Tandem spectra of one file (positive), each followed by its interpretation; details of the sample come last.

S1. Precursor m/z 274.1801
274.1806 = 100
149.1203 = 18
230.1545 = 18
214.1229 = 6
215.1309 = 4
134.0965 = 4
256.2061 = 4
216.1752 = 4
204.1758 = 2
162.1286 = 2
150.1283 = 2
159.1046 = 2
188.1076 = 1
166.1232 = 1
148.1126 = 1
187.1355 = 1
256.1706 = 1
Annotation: Composition C17H24NO2+; not identified further. Observed at 8.6 min.
Peak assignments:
  274.1806: C17H24NO2+ (precursor)
  256.1706: C17H22NO+ loss of H2O
  230.1545: C15H20NO+ loss of C2H4O
  216.1752: C15H22N+ loss of C2H2O2
  215.1309: C14H17NO+•
  214.1229: C14H16NO+ loss of C3H8O
  204.1758: C14H22N+ loss of C3H2O2
  188.1076: C12H14NO+ loss of C5H10O
  166.1232: C10H16NO+ loss of C7H8O
  162.1286: C11H16N+ loss of C6H8O2
  150.1283: C10H16N+ loss of C7H8O2
  149.1203: C10H15N+•
  148.1126: C10H14N+ loss of C7H10O2
  134.0965: C9H12N+ loss of C8H12O2

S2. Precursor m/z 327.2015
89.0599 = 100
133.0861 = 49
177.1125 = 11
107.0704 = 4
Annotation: Composition C14H31O8+; not identified further. Observed at 8.0 min.
Peak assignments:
  177.1125: C8H17O4+ loss of C6H14O4
  133.0861: C6H13O3+ loss of C8H18O5
  107.0704: C4H11O3+
  89.0599: C4H9O2+

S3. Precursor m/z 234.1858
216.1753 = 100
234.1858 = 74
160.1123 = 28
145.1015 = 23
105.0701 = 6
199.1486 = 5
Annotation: Likely formula C15H23NO ([M+H]+, ion C15H24NO+). Observed at 8.2 min.
Peak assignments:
  234.1858: C15H24NO+ (precursor)
  216.1753: C15H22N+ loss of H2O
  199.1486: C15H19+ loss of H2O + NH3
  160.1123: C11H14N+ loss of C4H10O
  145.1015: C11H13+ loss of C4H11NO
  105.0701: C8H9+ loss of C7H15NO
Possible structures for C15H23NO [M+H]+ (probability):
  0.10 Cananodine, Cc1ccc2c(n1)CC(C(C)(C)O)CCC2C
  0.90 something else

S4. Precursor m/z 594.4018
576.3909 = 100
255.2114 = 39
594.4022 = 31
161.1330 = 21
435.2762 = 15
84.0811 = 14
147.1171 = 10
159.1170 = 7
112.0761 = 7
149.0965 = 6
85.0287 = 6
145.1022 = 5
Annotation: Likely formula C33H55NO8 ([M+H]+, ion C33H56NO8+). Observed at 8.2 min.
Peak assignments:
  594.4022: C33H56NO8+ (precursor)
  576.3909: C33H54NO7+ loss of H2O
  435.2762: C25H39O6+ loss of C8H17NO2
  255.2114: C19H27+
  161.1330: C12H17+
  159.1170: C12H15+
  149.0965: C10H13O+
  147.1171: C11H15+
  145.1022: C11H13+
  112.0761: C6H10NO+
  85.0287: C4H5O2+
  84.0811: C5H10N+
Possible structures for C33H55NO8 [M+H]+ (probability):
  0.12 CC1CNC2(OC3CC4C5CCC6CC(OC7OC(CO)C(O)C(O)C7O)CCC6(C)C5CCC4(C)C3C2C)C(O)C1 (in silico)
  0.88 something else

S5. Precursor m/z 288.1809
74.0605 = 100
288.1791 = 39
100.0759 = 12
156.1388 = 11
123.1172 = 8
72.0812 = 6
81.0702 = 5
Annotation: Likely formula C14H25NO5 ([M+H]+, ion C14H26NO5+). Observed at 8.2 min.
Peak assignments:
  288.1791: C14H26NO5+ (precursor)
  156.1388: C9H18NO+ loss of C5H8O4
  123.1172: C9H15+ loss of C5H11NO5
  100.0759: C5H10NO+ loss of C9H16O4
  81.0702: C6H9+
  74.0605: C3H8NO+
  72.0812: C4H10N+
Possible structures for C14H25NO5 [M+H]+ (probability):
  0.16 COC(=O)CCC(=O)OC1CC(C)(C)N(O)C(C)(C)C1
  0.11 CC1(C)CC(OC(=O)CCCC(=O)O)CC(C)(C)N1O (in silico)
  0.04 CC(CC(=O)O)C(=O)OC1CC(C)(C)N(O)C(C)(C)C1
  0.69 something else

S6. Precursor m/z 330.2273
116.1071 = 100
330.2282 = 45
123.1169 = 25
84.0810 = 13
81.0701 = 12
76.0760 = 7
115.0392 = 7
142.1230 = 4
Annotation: Likely formula C17H31NO5 ([M+H]+, ion C17H32NO5+). Observed at 8.0 min.
Peak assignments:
  330.2282: C17H32NO5+ (precursor)
  142.1230: C8H16NO+ loss of C9H16O4
  123.1169: C9H15+
  116.1071: C6H14NO+
  115.0392: C5H7O3+
  84.0810: C5H10N+
  81.0701: C6H9+
  76.0760: C3H10NO+
Possible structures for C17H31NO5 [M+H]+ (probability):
  0.09 COCCN1C(C)(C)CC(OC(=O)CCCC(=O)O)CC1(C)C (in silico)
  0.06 COCCN1C(C)(C)CC(OC(=O)CCC(=O)OC)CC1(C)C (in silico)
  0.85 something else

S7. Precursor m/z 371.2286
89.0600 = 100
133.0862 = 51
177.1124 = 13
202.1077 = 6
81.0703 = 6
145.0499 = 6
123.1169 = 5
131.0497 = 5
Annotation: [M+H]+ of C16H34O9: Octaethylene glycol, OCCOCCOCCOCCOCCOCCOCCOCCO. Likely class: Organooxygen compounds. Observed at 8.1 min.
Peak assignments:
  177.1124: C8H17O4+ from *CCOCCOCCOCCO
  145.0499: C6H9O4+
  133.0862: C6H13O3+ from *CCOCCOCCO
  131.0497: C9H7O+
  123.1169: C9H15+
  89.0600: C4H9O2+ from *CCOCCO
  81.0703: C6H9+
Possible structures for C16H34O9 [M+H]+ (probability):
  0.90 Octaethylene glycol, OCCOCCOCCOCCOCCOCCOCCOCCO
  0.10 something else

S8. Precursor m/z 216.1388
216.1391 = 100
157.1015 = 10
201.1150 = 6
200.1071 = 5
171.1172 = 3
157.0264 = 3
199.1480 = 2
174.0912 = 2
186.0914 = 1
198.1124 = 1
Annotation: Likely formula C14H17NO ([M+H]+, ion C14H18NO+). Observed at 8.5 min.
Peak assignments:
  216.1391: C14H18NO+ (precursor)
  201.1150: C13H15NO+•
  200.1071: C13H14NO+ loss of CH4
  186.0914: C12H12NO+ loss of C2H6
  174.0912: C11H12NO+ loss of C3H6
  171.1172: C13H15+ loss of CH3NO
  157.1015: C12H13+ loss of C2H5NO

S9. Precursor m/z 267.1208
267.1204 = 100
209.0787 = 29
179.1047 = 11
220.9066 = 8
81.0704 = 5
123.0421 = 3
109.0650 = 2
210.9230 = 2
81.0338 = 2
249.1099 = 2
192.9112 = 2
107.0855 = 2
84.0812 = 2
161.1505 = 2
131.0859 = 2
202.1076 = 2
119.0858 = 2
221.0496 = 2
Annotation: Likely formula C12H20O5 ([M+Na]+, ion C12H20NaO5+). Observed at 8.5 min.
Peak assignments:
  267.1204: C12H20NaO5+ (precursor)
  249.1099: C12H18NaO4+ loss of H2O
  209.0787: C9H14NaO4+ loss of C3H6O
  179.1047: C9H16NaO2+ loss of C3H4O3
  131.0859: C10H11+ loss of C2H9NaO5
  123.0421: C5H8NaO2+ loss of C7H12O3
  119.0858: C9H11+ loss of C3H9NaO5
  109.0650: C7H9O+ loss of C5H11NaO4
  107.0855: C8H11+ loss of C4H9NaO5
  81.0704: C6H9+ loss of C6H11NaO5
  81.0338: C5H5O+ loss of C7H15NaO4

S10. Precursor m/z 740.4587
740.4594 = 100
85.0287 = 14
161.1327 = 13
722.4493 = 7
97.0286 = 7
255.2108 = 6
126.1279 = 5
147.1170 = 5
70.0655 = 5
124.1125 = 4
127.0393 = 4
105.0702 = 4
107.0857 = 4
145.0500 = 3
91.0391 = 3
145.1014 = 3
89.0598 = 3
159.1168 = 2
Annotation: Likely formula C39H65NO12 ([M+H]+, ion C39H66NO12+). Observed at 8.6 min.
Peak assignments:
  740.4594: C39H66NO12+ (precursor)
  722.4493: C39H64NO11+ loss of H2O
  255.2108: C19H27+
  161.1327: C12H17+
  159.1168: C12H15+
  147.1170: C11H15+
  145.1014: C11H13+
  145.0500: C6H9O4+
  127.0393: C6H7O3+
  126.1279: C8H16N+
  124.1125: C8H14N+
  107.0857: C8H11+
  105.0702: C8H9+
  97.0286: C5H5O2+
  91.0391: C3H7O3+
  89.0598: C4H9O2+
  85.0287: C4H5O2+
  70.0655: C4H8N+
Possible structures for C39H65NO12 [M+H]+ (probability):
  0.30 gamma-Tomatine, CC1CCC2(NC1)OC1CC3C4CCC5CC(OC6OC(CO)C(OC7OC(CO)C(O)C(O)C7O)C(O)C6O)CCC5(C)C4CCC3(C)C1C2C
  0.03 CC1CCC2(NC1)OC1CC3C4CCC5CC(OC6OC(CO)C(O)C(O)C6OC6OC(CO)C(O)C(O)C6O)CCC5(C)C4CCC3(C)C1C2C (in silico)
  0.67 something else

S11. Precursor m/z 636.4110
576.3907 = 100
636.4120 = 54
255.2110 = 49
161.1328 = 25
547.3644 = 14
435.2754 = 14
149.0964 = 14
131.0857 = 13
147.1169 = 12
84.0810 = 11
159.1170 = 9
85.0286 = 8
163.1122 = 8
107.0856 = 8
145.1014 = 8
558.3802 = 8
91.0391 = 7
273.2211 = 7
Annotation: Likely formula C35H57NO9 ([M+H]+, ion C35H58NO9+). Observed at 8.6 min.
Peak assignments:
  636.4120: C35H58NO9+ (precursor)
  576.3907: C33H54NO7+ loss of C2H4O2
  558.3802: C33H52NO6+ loss of C2H6O3
  547.3644: C32H51O7+ loss of C3H7NO2
  435.2754: C25H39O6+
  273.2211: C19H29O+
  255.2110: C19H27+
  163.1122: C11H15O+
  161.1328: C12H17+
  159.1170: C12H15+
  149.0964: C10H13O+
  147.1169: C11H15+
  145.1014: C11H13+
  131.0857: C10H11+
  107.0856: C8H11+
  91.0391: C3H7O3+
  85.0286: C4H5O2+
  84.0810: C5H10N+
Possible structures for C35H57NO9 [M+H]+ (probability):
  0.18 CC(=O)OC1CC(C)CNC12OC1CC3C4CCC5CC(OC6OC(CO)C(O)C(O)C6O)CCC5(C)C4CCC3(C)C1C2C (in silico)
  0.82 something else

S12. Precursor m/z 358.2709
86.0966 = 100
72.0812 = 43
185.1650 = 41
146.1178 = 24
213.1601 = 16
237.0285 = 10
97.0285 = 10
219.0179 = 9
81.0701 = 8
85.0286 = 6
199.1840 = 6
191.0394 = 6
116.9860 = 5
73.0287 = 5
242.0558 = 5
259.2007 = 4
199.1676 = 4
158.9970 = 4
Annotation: Likely formula C18H35N3O4 ([M+H]+, ion C18H36N3O4+). Likely class: Polypeptides. Observed at 8.5 min.
Peak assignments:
  259.2007: C13H27N2O3+ loss of C5H9NO
  213.1601: C11H21N2O2+ loss of C7H15NO2
  185.1650: C10H21N2O+ loss of C8H15NO3
  146.1178: C7H16NO2+
  97.0285: C5H5O2+
  86.0966: C5H12N+
  85.0286: C4H5O2+
  81.0701: C6H9+
  73.0287: C3H5O2+
  72.0812: C4H10N+

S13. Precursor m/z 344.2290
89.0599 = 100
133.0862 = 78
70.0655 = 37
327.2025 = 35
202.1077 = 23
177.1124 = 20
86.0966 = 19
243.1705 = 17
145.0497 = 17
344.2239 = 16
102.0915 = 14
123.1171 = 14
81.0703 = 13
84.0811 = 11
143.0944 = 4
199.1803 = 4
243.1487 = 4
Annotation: Composition C14H34NO8+; not identified further. Observed at 8.0 min.
Peak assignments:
  327.2025: C14H31O8+ loss of NH3
  177.1124: C8H17O4+ loss of C6H17NO4
  145.0497: C6H9O4+ loss of C8H25NO4
  133.0862: C6H13O3+
  123.1171: C9H15+
  89.0599: C4H9O2+
  81.0703: C6H9+

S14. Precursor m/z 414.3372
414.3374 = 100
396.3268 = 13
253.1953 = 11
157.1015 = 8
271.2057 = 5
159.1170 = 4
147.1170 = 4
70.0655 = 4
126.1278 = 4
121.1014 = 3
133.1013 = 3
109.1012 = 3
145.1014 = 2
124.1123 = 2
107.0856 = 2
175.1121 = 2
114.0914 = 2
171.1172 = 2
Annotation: Putatively Solasodine (C27H43NO2, [M+H]+): CC1CCC2(NC1)OC1CC3C4CC=C5CC(O)CCC5(C)C4CCC3(C)C1C2C. Observed at 8.5 min.
Peak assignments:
  414.3374: C27H44NO2+ (precursor)
  396.3268: C27H42NO+ loss of H2O
  271.2057: C19H27O+ loss of C8H17NO
  253.1953: C19H25+ loss of C8H19NO2
  175.1121: C12H15O+
  171.1172: C13H15+
  159.1170: C12H15+
  157.1015: C12H13+
  147.1170: C11H15+
  145.1014: C11H13+
  133.1013: C10H13+
  126.1278: C8H16N+
  124.1123: C8H14N+
  121.1014: C9H13+
  114.0914: C6H12NO+
  109.1012: C8H13+
  107.0856: C8H11+
  70.0655: C4H8N+

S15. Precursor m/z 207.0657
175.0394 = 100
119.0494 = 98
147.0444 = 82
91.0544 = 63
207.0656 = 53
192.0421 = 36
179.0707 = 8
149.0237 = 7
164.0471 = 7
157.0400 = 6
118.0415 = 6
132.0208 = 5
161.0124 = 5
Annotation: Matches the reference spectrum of Sinapic acid. Formula C11H12O5, ion [M+H-H2O]+, structure COc1cc(C=CC(=O)O)cc(OC)c1O. Observed at 8.1 min.
Peak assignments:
  207.0656: C11H11O4+ (precursor)
  192.0421: C10H8O4+•
  179.0707: C10H11O3+ loss of CO
  175.0394: C10H7O3+ loss of CH4O
  149.0237: C8H5O3+ loss of C3H6O
  147.0444: C9H7O2+ coumaroyl acylium
  119.0494: C8H7O+ loss of C3H4O3
  91.0544: C7H7+ benzyl/tropylium

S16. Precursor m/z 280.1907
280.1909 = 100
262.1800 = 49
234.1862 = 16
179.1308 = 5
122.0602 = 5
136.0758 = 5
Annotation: Likely formula C16H25NO3 ([M+H]+, ion C16H26NO3+). Observed at 8.5 min.
Peak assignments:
  280.1909: C16H26NO3+ (precursor)
  262.1800: C16H24NO2+ loss of H2O
  234.1862: C15H24NO+ loss of CH2O2
  179.1308: C11H17NO+•
  136.0758: C8H10NO+ loss of C8H16O2
  122.0602: C7H8NO+ loss of C9H18O2

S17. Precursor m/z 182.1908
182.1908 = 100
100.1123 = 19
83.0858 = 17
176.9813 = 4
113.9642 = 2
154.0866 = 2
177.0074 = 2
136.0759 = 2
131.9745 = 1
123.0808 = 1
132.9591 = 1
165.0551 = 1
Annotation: Composition C12H24N+; not identified further. Observed at 8.2 min.
Peak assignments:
  182.1908: C12H24N+ (precursor)
  100.1123: C6H14N+ loss of C6H10
  83.0858: C6H11+ loss of C6H13N

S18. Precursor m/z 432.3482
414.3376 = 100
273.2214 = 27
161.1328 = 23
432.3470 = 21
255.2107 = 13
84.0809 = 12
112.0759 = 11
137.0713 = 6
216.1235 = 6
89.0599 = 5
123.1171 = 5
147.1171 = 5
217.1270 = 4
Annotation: Likely formula C27H45NO3 ([M+H]+, ion C27H46NO3+). Observed at 8.3 min.
Peak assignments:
  432.3470: C27H46NO3+ (precursor)
  414.3376: C27H44NO2+ loss of H2O
  273.2214: C19H29O+ loss of C8H17NO2
  255.2107: C19H27+ loss of C8H19NO3
  161.1328: C12H17+
  147.1171: C11H15+
  123.1171: C9H15+
  112.0759: C6H10NO+
  84.0809: C5H10N+
Possible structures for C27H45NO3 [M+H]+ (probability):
  0.10 CC1CNC2(OC3CC4C5CCC6CC(O)CCC6(C)C5CCC4(C)C3C2C)C(O)C1
  0.90 something else

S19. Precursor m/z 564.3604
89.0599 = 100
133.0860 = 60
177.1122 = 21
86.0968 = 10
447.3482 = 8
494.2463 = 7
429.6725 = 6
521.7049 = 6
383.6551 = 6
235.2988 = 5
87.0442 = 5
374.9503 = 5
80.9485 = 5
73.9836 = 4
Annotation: [M+NH4]+ of C24H50O13: dodecaethylene glycol, OCCOCCOCCOCCOCCOCCOCCOCCOCCOCCOCCOCCO. Observed at 8.4 min.
Peak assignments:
  177.1122: C8H17O4+ from *CCOCCOCCOCCO
  133.0860: C6H13O3+ from *CCOCCOCCO
  89.0599: C4H9O2+ from *CCOCCO
  87.0442: C4H7O2+
Possible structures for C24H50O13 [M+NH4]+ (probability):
  0.93 dodecaethylene glycol, OCCOCCOCCOCCOCCOCCOCCOCCOCCOCCOCCOCCO
  0.07 something else

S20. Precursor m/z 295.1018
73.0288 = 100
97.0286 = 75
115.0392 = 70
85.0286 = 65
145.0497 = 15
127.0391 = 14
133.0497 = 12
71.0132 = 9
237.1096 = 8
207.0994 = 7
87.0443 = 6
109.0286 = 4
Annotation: Composition C11H19O9+; not identified further. Observed at 8.5 min.
Peak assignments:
  145.0497: C6H9O4+ loss of C5H10O5
  133.0497: C5H9O4+ loss of C6H10O5
  127.0391: C6H7O3+ loss of C5H12O6
  115.0392: C5H7O3+ loss of C6H12O6
  109.0286: C6H5O2+ loss of C5H14O7
  97.0286: C5H5O2+ loss of C6H14O7
  87.0443: C4H7O2+
  85.0286: C4H5O2+
  73.0288: C3H5O2+
  71.0132: C3H3O2+

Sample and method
Study organism: Solanum lycopersicum
Acquired on: Q Exactive
Method: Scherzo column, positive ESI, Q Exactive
Material: soil
Extract: methanol-water (1:1)
Dataset: Tomato Endophyte Positive Mode
